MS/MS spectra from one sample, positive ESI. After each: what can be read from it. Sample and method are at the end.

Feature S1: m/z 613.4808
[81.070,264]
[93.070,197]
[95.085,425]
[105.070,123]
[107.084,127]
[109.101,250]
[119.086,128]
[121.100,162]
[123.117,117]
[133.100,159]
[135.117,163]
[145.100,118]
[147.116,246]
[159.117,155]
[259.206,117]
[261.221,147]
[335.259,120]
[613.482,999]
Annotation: Composition C39H65O5+; not identified further. Class: Glycerolipids. Estimated probability 1.00. Retention time: 23.7 min.
Assigned peaks: m/z 613.482 C39H65O5+ (precursor); m/z 335.259 C21H35O3+; m/z 261.221 C18H29O+; m/z 259.206 C18H27O+; m/z 159.117 C12H15+; m/z 147.116 C11H15+; m/z 145.100 C11H13+; m/z 135.117 C10H15+; m/z 133.100 C10H13+; m/z 123.117 C9H15+; m/z 121.100 C9H13+; m/z 119.086 C9H11+; m/z 109.101 C8H13+; m/z 107.084 C8H11+; m/z 105.070 C8H9+; m/z 95.085 C7H11+; m/z 93.070 C7H9+; m/z 81.070 C6H9+

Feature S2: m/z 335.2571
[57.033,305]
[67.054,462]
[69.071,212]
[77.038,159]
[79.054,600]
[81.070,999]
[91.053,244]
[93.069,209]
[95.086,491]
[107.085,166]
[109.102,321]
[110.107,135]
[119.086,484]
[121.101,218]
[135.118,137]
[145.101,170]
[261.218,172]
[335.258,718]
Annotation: Composition C21H35O3+; not identified further. Estimated probability 1.00. Retention time: 23.8 min.
Assigned peaks: m/z 335.258 C21H35O3+ (precursor); m/z 145.101 C11H13+; m/z 121.101 C9H13+; m/z 119.086 C9H11+; m/z 107.085 C8H11+; m/z 95.086 C7H11+; m/z 93.069 C7H9+; m/z 91.053 C7H7+; m/z 81.070 C6H9+; m/z 79.054 C6H7+; m/z 77.038 C6H5+; m/z 67.054 C5H7+; m/z 57.033 C3H5O+

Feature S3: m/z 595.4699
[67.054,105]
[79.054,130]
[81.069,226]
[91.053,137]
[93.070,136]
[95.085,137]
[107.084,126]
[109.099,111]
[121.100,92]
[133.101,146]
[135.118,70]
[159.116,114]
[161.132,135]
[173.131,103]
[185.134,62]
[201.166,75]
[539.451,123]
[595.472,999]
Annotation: Ion formula probably C39H63O4+. Estimated probability 0.89. Retention time: 23.9 min.
Assigned peaks: m/z 595.472 C39H63O4+ (precursor); m/z 173.131 C13H17+; m/z 161.132 C12H17+; m/z 159.116 C12H15+; m/z 133.101 C10H13+; m/z 95.085 C7H11+; m/z 93.070 C7H9+; m/z 91.053 C7H7+; m/z 81.069 C6H9+; m/z 79.054 C6H7+; m/z 67.054 C5H7+

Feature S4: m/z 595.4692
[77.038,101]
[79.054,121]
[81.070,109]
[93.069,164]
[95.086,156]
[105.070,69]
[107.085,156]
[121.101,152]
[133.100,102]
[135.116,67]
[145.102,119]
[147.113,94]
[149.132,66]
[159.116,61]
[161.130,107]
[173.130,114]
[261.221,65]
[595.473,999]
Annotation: Composition C39H63O4+; not identified further. Class: Glycerolipids. Estimated probability 1.00. Retention time: 23.9 min.
Assigned peaks: m/z 595.473 C39H63O4+ (precursor); m/z 261.221 C18H29O+; m/z 159.116 C12H15+; m/z 149.132 C11H17+; m/z 135.116 C10H15+; m/z 133.100 C10H13+; m/z 121.101 C9H13+; m/z 107.085 C8H11+; m/z 105.070 C8H9+; m/z 95.086 C7H11+; m/z 93.069 C7H9+; m/z 81.070 C6H9+; m/z 79.054 C6H7+; m/z 77.038 C6H5+

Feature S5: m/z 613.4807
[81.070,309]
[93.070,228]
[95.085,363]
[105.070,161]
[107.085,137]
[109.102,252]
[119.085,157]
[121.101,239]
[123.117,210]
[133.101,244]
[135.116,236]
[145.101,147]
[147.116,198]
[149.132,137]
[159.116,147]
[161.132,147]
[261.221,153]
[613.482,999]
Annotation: Composition C39H65O5+; not identified further. Class: Glycerolipids. Estimated probability 1.00. Retention time: 23.9 min.
Assigned peaks: m/z 613.482 C39H65O5+ (precursor); m/z 261.221 C18H29O+; m/z 161.132 C12H17+; m/z 159.116 C12H15+; m/z 149.132 C11H17+; m/z 147.116 C11H15+; m/z 145.101 C11H13+; m/z 135.116 C10H15+; m/z 133.101 C10H13+; m/z 123.117 C9H15+; m/z 121.101 C9H13+; m/z 119.085 C9H11+; m/z 109.102 C8H13+; m/z 107.085 C8H11+; m/z 105.070 C8H9+; m/z 95.085 C7H11+; m/z 93.070 C7H9+; m/z 81.070 C6H9+

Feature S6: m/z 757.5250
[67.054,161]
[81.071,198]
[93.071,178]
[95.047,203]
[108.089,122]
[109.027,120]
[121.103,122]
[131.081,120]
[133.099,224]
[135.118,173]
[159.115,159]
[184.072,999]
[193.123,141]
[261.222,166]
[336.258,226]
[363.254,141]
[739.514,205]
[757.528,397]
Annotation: No confident match or formula. Retention time: 23.9 min.

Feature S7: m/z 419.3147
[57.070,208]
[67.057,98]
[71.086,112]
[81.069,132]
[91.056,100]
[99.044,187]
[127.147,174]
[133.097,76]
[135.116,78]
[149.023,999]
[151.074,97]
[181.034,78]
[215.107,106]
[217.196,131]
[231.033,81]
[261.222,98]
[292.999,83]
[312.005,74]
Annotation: Composition C26H43O4+; not identified further. Class: Benzene and substituted derivatives. Estimated probability 0.97. Retention time: 23.9 min.
Possible structures for C26H42O4 [M+H]+ (probability): 0.26 Diisononyl phthalate, CC(C)CCCCCCOC(=O)c1ccccc1C(=O)OCCCCCCC(C)C; 0.07 Octyl decyl phthalate, CCCCCCCCCCOC(=O)c1ccccc1C(=O)OCCCCCCCC; 0.04 Dinonyl phthalate, CCCCCCCCCOC(=O)c1ccccc1C(=O)OCCCCCCCCC; 0.63 other
Assigned peaks: m/z 261.222 C18H29O+; m/z 217.196 C16H25+; m/z 151.074 C9H11O2+; m/z 149.023 C8H5O3+; m/z 135.116 C10H15+; m/z 127.147 C9H19+; m/z 99.044 C5H7O2+; m/z 81.069 C6H9+; m/z 57.070 C4H9+

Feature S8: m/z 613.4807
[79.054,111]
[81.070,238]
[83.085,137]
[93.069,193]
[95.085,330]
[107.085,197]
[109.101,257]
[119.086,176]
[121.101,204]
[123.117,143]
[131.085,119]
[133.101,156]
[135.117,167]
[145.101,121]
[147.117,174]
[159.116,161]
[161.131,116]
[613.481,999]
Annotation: C39H65O5+; most likely C39H64O5 as [M+H]+. No structure assigned. Class: Glycerolipids. Estimated probability 0.96. Retention time: 23.9 min.
Assigned peaks: m/z 613.481 C39H65O5+ (precursor); m/z 161.131 C12H17+; m/z 159.116 C12H15+; m/z 147.117 C11H15+; m/z 145.101 C11H13+; m/z 135.117 C10H15+; m/z 133.101 C10H13+; m/z 131.085 C10H11+; m/z 123.117 C9H15+; m/z 121.101 C9H13+; m/z 119.086 C9H11+; m/z 109.101 C8H13+; m/z 107.085 C8H11+; m/z 95.085 C7H11+; m/z 93.069 C7H9+; m/z 83.085 C6H11+; m/z 81.070 C6H9+; m/z 79.054 C6H7+

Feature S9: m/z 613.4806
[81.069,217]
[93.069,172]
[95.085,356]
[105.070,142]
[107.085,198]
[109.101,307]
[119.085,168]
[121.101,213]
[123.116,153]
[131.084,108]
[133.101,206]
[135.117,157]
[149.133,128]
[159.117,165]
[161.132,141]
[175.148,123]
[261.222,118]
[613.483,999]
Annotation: Composition C39H65O5+; not identified further. Estimated probability 1.00. Retention time: 23.9 min.
Assigned peaks: m/z 613.483 C39H65O5+ (precursor); m/z 261.222 C18H29O+; m/z 175.148 C13H19+; m/z 161.132 C12H17+; m/z 159.117 C12H15+; m/z 149.133 C11H17+; m/z 135.117 C10H15+; m/z 133.101 C10H13+; m/z 131.084 C10H11+; m/z 123.116 C9H15+; m/z 121.101 C9H13+; m/z 119.085 C9H11+; m/z 109.101 C8H13+; m/z 107.085 C8H11+; m/z 105.070 C8H9+; m/z 95.085 C7H11+; m/z 93.069 C7H9+; m/z 81.069 C6H9+

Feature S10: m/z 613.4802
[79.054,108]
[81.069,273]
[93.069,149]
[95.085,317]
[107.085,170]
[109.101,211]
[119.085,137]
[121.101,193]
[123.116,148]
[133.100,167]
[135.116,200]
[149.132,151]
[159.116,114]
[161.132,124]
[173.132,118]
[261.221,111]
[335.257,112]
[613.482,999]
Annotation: Composition C39H65O5+; not identified further. Estimated probability 1.00. Retention time: 23.9 min.
Assigned peaks: m/z 613.482 C39H65O5+ (precursor); m/z 335.257 C21H35O3+; m/z 261.221 C18H29O+; m/z 173.132 C13H17+; m/z 161.132 C12H17+; m/z 159.116 C12H15+; m/z 149.132 C11H17+; m/z 135.116 C10H15+; m/z 133.100 C10H13+; m/z 123.116 C9H15+; m/z 121.101 C9H13+; m/z 119.085 C9H11+; m/z 109.101 C8H13+; m/z 107.085 C8H11+; m/z 95.085 C7H11+; m/z 93.069 C7H9+; m/z 81.069 C6H9+; m/z 79.054 C6H7+

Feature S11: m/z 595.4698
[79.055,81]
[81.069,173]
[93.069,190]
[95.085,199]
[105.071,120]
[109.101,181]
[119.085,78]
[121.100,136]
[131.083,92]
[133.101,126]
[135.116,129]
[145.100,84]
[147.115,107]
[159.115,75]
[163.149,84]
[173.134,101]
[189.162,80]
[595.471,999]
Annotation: Composition C39H63O4+; not identified further. Class: Glycerolipids. Estimated probability 1.00. Retention time: 24.0 min.
Assigned peaks: m/z 595.471 C39H63O4+ (precursor); m/z 189.162 C14H21+; m/z 159.115 C12H15+; m/z 135.116 C10H15+; m/z 133.101 C10H13+; m/z 121.100 C9H13+; m/z 119.085 C9H11+; m/z 109.101 C8H13+; m/z 95.085 C7H11+; m/z 93.069 C7H9+

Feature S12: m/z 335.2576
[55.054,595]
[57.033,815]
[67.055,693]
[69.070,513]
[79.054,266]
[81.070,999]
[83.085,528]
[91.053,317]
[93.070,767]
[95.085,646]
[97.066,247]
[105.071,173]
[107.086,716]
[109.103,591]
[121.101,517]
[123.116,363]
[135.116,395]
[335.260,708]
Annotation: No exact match. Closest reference: MG 18:1 ([M+H-H2O]+ 339.2894), shifted by -4.0313 (-H4). Ion formula C21H35O3+. The link is tentative. Retention time: 24.0 min.
Assigned peaks: m/z 335.260 C21H35O3+ (precursor); m/z 135.116 C10H15+; m/z 123.116 C9H15+; m/z 121.101 C9H13+; m/z 107.086 C8H11+; m/z 95.085 C7H11+; m/z 93.070 C7H9+; m/z 91.053 C7H7+; m/z 83.085 C6H11+; m/z 81.070 C6H9+; m/z 79.054 C6H7+; m/z 69.070 C5H9+; m/z 67.055 C5H7+; m/z 57.033 C3H5O+; m/z 55.054 C4H7+

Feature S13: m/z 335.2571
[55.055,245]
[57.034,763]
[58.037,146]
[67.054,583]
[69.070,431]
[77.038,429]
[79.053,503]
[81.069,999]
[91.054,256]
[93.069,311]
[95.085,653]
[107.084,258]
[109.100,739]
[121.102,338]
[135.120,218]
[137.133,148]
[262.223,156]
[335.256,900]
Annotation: Composition C21H35O3+; not identified further. Estimated probability 0.99. Retention time: 24.0 min.
Assigned peaks: m/z 335.256 C21H35O3+ (precursor); m/z 137.133 C10H17+; m/z 109.100 C8H13+; m/z 95.085 C7H11+; m/z 93.069 C7H9+; m/z 91.054 C7H7+; m/z 81.069 C6H9+; m/z 79.053 C6H7+; m/z 77.038 C6H5+; m/z 69.070 C5H9+; m/z 67.054 C5H7+; m/z 57.034 C3H5O+; m/z 55.055 C4H7+

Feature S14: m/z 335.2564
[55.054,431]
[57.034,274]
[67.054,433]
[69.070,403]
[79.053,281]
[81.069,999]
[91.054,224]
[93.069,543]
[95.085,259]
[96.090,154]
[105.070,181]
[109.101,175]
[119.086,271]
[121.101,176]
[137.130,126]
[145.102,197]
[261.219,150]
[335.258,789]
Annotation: Composition C21H35O3+; not identified further. Estimated probability 1.00. Retention time: 24.0 min.
Assigned peaks: m/z 335.258 C21H35O3+ (precursor); m/z 261.219 C18H29O+ (loss of C3H6O2); m/z 145.102 C11H13+; m/z 121.101 C9H13+; m/z 119.086 C9H11+; m/z 109.101 C8H13+; m/z 105.070 C8H9+; m/z 95.085 C7H11+; m/z 93.069 C7H9+; m/z 91.054 C7H7+; m/z 81.069 C6H9+; m/z 79.053 C6H7+; m/z 69.070 C5H9+; m/z 67.054 C5H7+; m/z 57.034 C3H5O+; m/z 55.054 C4H7+

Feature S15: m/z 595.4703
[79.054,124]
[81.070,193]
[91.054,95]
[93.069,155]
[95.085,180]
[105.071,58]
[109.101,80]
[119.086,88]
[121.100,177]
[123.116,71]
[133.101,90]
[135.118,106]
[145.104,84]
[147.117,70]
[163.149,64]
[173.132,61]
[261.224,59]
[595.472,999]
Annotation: Composition C39H63O4+; not identified further. Estimated probability 1.00. Retention time: 24.0 min.
Assigned peaks: m/z 595.472 C39H63O4+ (precursor); m/z 173.132 C13H17+; m/z 147.117 C11H15+; m/z 133.101 C10H13+; m/z 123.116 C9H15+; m/z 121.100 C9H13+; m/z 119.086 C9H11+; m/z 109.101 C8H13+; m/z 95.085 C7H11+; m/z 93.069 C7H9+; m/z 91.054 C7H7+; m/z 81.070 C6H9+; m/z 79.054 C6H7+

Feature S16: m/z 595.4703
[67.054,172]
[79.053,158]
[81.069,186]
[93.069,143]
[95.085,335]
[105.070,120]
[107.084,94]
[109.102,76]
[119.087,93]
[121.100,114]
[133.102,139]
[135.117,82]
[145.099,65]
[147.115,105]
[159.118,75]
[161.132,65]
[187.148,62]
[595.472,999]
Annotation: Composition C39H63O4+; not identified further. Estimated probability 1.00. Retention time: 24.1 min.
Assigned peaks: m/z 595.472 C39H63O4+ (precursor); m/z 187.148 C14H19+; m/z 161.132 C12H17+; m/z 135.117 C10H15+; m/z 121.100 C9H13+; m/z 109.102 C8H13+; m/z 107.084 C8H11+; m/z 105.070 C8H9+; m/z 95.085 C7H11+; m/z 93.069 C7H9+; m/z 81.069 C6H9+; m/z 79.053 C6H7+; m/z 67.054 C5H7+

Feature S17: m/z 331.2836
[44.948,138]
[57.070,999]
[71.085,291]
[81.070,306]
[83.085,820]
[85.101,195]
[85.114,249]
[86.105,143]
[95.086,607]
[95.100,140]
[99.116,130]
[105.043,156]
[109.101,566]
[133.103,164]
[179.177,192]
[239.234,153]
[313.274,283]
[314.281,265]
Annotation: C19H38O4, [M+H]+: MG 16:0 or an isomer (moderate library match). Branching and the place of the chain on the backbone are not determined. Belongs to monoacylglycerol. Retention time: 24.1 min.
Assigned peaks: m/z 313.274 C19H37O3+ (loss of H2O); m/z 109.101 C8H13+; m/z 99.116 C7H15+; m/z 95.086 C7H11+; m/z 85.101 C6H13+; m/z 83.085 C6H11+; m/z 81.070 C6H9+; m/z 71.085 C5H11+; m/z 57.070 C4H9+

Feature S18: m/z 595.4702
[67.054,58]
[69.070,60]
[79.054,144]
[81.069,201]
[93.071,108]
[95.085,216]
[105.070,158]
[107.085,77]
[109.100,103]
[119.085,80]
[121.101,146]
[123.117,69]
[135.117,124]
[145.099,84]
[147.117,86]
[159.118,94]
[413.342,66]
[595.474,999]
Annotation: Composition C39H63O4+; not identified further. Estimated probability 1.00. Retention time: 24.1 min.
Assigned peaks: m/z 595.474 C39H63O4+ (precursor); m/z 413.342 C28H45O2+; m/z 147.117 C11H15+; m/z 135.117 C10H15+; m/z 123.117 C9H15+; m/z 121.101 C9H13+; m/z 119.085 C9H11+; m/z 109.100 C8H13+; m/z 107.085 C8H11+; m/z 105.070 C8H9+; m/z 95.085 C7H11+; m/z 93.071 C7H9+; m/z 81.069 C6H9+; m/z 79.054 C6H7+; m/z 69.070 C5H9+; m/z 67.054 C5H7+

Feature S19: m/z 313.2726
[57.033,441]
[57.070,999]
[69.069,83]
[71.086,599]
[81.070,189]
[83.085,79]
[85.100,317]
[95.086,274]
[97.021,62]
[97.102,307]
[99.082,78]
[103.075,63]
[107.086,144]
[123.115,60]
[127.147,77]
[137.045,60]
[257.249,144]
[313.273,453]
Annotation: Composition C19H37O3+; not identified further. Class: Glycerolipids. Estimated probability 1.00. Retention time: 24.1 min.
Assigned peaks: m/z 313.273 C19H37O3+ (precursor); m/z 127.147 C9H19+; m/z 107.086 C8H11+; m/z 103.075 C5H11O2+; m/z 97.102 C7H13+; m/z 95.086 C7H11+; m/z 85.100 C6H13+; m/z 83.085 C6H11+; m/z 81.070 C6H9+; m/z 71.086 C5H11+; m/z 69.069 C5H9+; m/z 57.070 C4H9+; m/z 57.033 C3H5O+

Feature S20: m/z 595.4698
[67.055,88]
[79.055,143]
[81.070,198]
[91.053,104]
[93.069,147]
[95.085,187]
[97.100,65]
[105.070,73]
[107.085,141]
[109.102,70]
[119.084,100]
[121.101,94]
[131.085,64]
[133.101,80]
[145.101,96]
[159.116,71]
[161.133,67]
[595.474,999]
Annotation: Composition C39H63O4+; not identified further. Class: Glycerolipids. Estimated probability 1.00. Retention time: 24.1 min.
Assigned peaks: m/z 595.474 C39H63O4+ (precursor); m/z 161.133 C12H17+; m/z 159.116 C12H15+; m/z 145.101 C11H13+; m/z 133.101 C10H13+; m/z 131.085 C10H11+; m/z 121.101 C9H13+; m/z 119.084 C9H11+; m/z 107.085 C8H11+; m/z 105.070 C8H9+; m/z 95.085 C7H11+; m/z 93.069 C7H9+; m/z 91.053 C7H7+; m/z 81.070 C6H9+; m/z 79.055 C6H7+

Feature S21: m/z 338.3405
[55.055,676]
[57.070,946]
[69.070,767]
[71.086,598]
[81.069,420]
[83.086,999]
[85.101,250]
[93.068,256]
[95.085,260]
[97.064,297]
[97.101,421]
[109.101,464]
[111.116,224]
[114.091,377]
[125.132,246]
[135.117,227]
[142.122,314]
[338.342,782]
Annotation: FA 22:1 amide, C22H43NO, [M+H]+ (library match). Retention time: 24.1 min.
Assigned peaks: m/z 338.342 C22H44NO+ (precursor); m/z 142.122 C8H16NO+; m/z 135.117 C10H15+; m/z 125.132 C9H17+; m/z 114.091 C6H12NO+; m/z 111.116 C8H15+; m/z 109.101 C8H13+; m/z 97.101 C7H13+; m/z 97.064 C6H9O+; m/z 95.085 C7H11+; m/z 85.101 C6H13+; m/z 83.086 C6H11+; m/z 81.069 C6H9+; m/z 71.086 C5H11+; m/z 69.070 C5H9+; m/z 57.070 C4H9+; m/z 55.055 C4H7+

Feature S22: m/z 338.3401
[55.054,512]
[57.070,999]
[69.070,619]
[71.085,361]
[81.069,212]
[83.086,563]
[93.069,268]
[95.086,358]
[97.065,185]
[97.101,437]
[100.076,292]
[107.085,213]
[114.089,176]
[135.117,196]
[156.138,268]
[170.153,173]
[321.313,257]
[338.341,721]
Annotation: FA 22:1 amide, C22H43NO, [M+H]+ (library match). Retention time: 24.1 min.
Assigned peaks: m/z 338.341 C22H44NO+ (precursor); m/z 321.313 C22H41O+ (loss of NH3); m/z 170.153 C10H20NO+; m/z 156.138 C9H18NO+; m/z 135.117 C10H15+; m/z 107.085 C8H11+; m/z 100.076 C5H10NO+; m/z 97.101 C7H13+; m/z 97.065 C6H9O+; m/z 95.086 C7H11+; m/z 93.069 C7H9+; m/z 83.086 C6H11+; m/z 81.069 C6H9+; m/z 71.085 C5H11+; m/z 69.070 C5H9+; m/z 57.070 C4H9+; m/z 55.054 C4H7+

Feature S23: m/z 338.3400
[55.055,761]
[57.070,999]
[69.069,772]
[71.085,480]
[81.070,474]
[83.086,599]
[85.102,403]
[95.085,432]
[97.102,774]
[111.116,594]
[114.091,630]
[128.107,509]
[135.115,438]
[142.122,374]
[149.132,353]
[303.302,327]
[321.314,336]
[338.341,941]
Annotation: [M+H]+ of FA 22:1 amide, C22H43NO. Estimated probability 0.91. Retention time: 24.1 min.
Assigned peaks: m/z 338.341 C22H44NO+ (precursor); m/z 321.314 C22H41O+ (loss of NH3); m/z 303.302 C22H39+ (loss of H2O + NH3); m/z 149.132 C11H17+; m/z 142.122 C8H16NO+; m/z 128.107 C7H14NO+; m/z 114.091 C6H12NO+; m/z 111.116 C8H15+; m/z 97.102 C7H13+; m/z 95.085 C7H11+; m/z 85.102 C6H13+; m/z 83.086 C6H11+; m/z 81.070 C6H9+; m/z 71.085 C5H11+; m/z 69.069 C5H9+; m/z 57.070 C4H9+; m/z 55.055 C4H7+

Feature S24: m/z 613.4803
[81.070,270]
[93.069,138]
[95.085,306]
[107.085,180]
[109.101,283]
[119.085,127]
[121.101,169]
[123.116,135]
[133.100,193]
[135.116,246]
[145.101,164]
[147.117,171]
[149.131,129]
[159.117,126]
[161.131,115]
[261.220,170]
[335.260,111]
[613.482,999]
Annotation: C39H65O5+; most likely C39H64O5 as [M+H]+. No structure assigned. Class: Glycerolipids. Estimated probability 0.96. Retention time: 24.1 min.
Assigned peaks: m/z 613.482 C39H65O5+ (precursor); m/z 261.220 C18H29O+; m/z 161.131 C12H17+; m/z 159.117 C12H15+; m/z 149.131 C11H17+; m/z 147.117 C11H15+; m/z 145.101 C11H13+; m/z 135.116 C10H15+; m/z 133.100 C10H13+; m/z 123.116 C9H15+; m/z 121.101 C9H13+; m/z 119.085 C9H11+; m/z 109.101 C8H13+; m/z 107.085 C8H11+; m/z 95.085 C7H11+; m/z 93.069 C7H9+; m/z 81.070 C6H9+

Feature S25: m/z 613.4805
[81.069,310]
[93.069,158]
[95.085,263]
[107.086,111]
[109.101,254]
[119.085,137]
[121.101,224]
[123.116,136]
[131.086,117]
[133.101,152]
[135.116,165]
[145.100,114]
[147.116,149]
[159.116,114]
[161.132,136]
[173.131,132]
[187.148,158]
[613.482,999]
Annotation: C39H65O5+; most likely C39H64O5 as [M+H]+. No structure assigned. Class: Glycerolipids. Estimated probability 0.96. Retention time: 24.2 min.
Assigned peaks: m/z 613.482 C39H65O5+ (precursor); m/z 187.148 C14H19+; m/z 173.131 C13H17+; m/z 161.132 C12H17+; m/z 159.116 C12H15+; m/z 147.116 C11H15+; m/z 145.100 C11H13+; m/z 135.116 C10H15+; m/z 133.101 C10H13+; m/z 131.086 C10H11+; m/z 123.116 C9H15+; m/z 121.101 C9H13+; m/z 119.085 C9H11+; m/z 109.101 C8H13+; m/z 107.086 C8H11+; m/z 95.085 C7H11+; m/z 93.069 C7H9+; m/z 81.069 C6H9+

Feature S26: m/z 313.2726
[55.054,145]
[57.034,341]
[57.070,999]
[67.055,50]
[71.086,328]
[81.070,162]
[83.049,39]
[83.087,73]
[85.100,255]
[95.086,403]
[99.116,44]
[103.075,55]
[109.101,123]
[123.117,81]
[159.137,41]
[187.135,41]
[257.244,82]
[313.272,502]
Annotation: Composition C19H37O3+; not identified further. Class: Glycerolipids. Estimated probability 1.00. Retention time: 24.2 min.
Assigned peaks: m/z 313.272 C19H37O3+ (precursor); m/z 159.137 C9H19O2+; m/z 123.117 C9H15+; m/z 109.101 C8H13+; m/z 103.075 C5H11O2+; m/z 99.116 C7H15+; m/z 95.086 C7H11+; m/z 81.070 C6H9+; m/z 71.086 C5H11+; m/z 67.055 C5H7+; m/z 57.070 C4H9+; m/z 57.034 C3H5O+; m/z 55.054 C4H7+

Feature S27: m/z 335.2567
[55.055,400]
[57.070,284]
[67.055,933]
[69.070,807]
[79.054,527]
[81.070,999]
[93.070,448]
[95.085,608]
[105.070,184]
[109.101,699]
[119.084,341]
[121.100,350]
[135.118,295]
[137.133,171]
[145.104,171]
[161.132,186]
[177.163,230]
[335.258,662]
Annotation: Composition C21H35O3+; not identified further. Estimated probability 1.00. Retention time: 24.2 min.
Assigned peaks: m/z 335.258 C21H35O3+ (precursor); m/z 177.163 C13H21+; m/z 161.132 C12H17+; m/z 137.133 C10H17+; m/z 121.100 C9H13+; m/z 109.101 C8H13+; m/z 105.070 C8H9+; m/z 95.085 C7H11+; m/z 93.070 C7H9+; m/z 81.070 C6H9+; m/z 79.054 C6H7+; m/z 69.070 C5H9+; m/z 67.055 C5H7+; m/z 57.070 C4H9+; m/z 55.055 C4H7+

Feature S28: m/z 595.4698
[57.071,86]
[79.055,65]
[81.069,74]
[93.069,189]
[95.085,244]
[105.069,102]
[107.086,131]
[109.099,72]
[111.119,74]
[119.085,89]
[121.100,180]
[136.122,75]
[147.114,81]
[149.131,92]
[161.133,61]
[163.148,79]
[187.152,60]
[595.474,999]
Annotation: Composition C39H63O4+; not identified further. Class: Glycerolipids. Estimated probability 1.00. Retention time: 24.3 min.
Assigned peaks: m/z 595.474 C39H63O4+ (precursor); m/z 163.148 C12H19+; m/z 149.131 C11H17+; m/z 121.100 C9H13+; m/z 119.085 C9H11+; m/z 105.069 C8H9+; m/z 95.085 C7H11+; m/z 93.069 C7H9+; m/z 81.069 C6H9+; m/z 79.055 C6H7+; m/z 57.071 C4H9+

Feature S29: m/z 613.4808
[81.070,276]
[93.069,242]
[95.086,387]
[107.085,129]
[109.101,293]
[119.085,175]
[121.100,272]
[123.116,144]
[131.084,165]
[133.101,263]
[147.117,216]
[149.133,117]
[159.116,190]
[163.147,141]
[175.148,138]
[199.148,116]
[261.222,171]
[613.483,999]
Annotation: Composition C39H65O5+; not identified further. Class: Glycerolipids. Estimated probability 1.00. Retention time: 24.4 min.
Assigned peaks: m/z 613.483 C39H65O5+ (precursor); m/z 261.222 C18H29O+; m/z 199.148 C15H19+; m/z 175.148 C13H19+; m/z 163.147 C12H19+; m/z 159.116 C12H15+; m/z 147.117 C11H15+; m/z 133.101 C10H13+; m/z 123.116 C9H15+; m/z 121.100 C9H13+; m/z 119.085 C9H11+; m/z 109.101 C8H13+; m/z 107.085 C8H11+; m/z 95.086 C7H11+; m/z 93.069 C7H9+; m/z 81.070 C6H9+

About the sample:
Source: Nepenthes x ventrata
Mass spectrometer: Bruker Daltonics maXis series
Study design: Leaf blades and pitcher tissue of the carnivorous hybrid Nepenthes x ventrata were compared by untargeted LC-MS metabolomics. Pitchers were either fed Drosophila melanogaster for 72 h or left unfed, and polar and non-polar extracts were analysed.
Time: 72 h
Treatment: fed Drosophila melanogaster
Extract: polar (methanol buffer)
Material: pitcher tissue
Method: concentrated injection, positive mode
Dataset: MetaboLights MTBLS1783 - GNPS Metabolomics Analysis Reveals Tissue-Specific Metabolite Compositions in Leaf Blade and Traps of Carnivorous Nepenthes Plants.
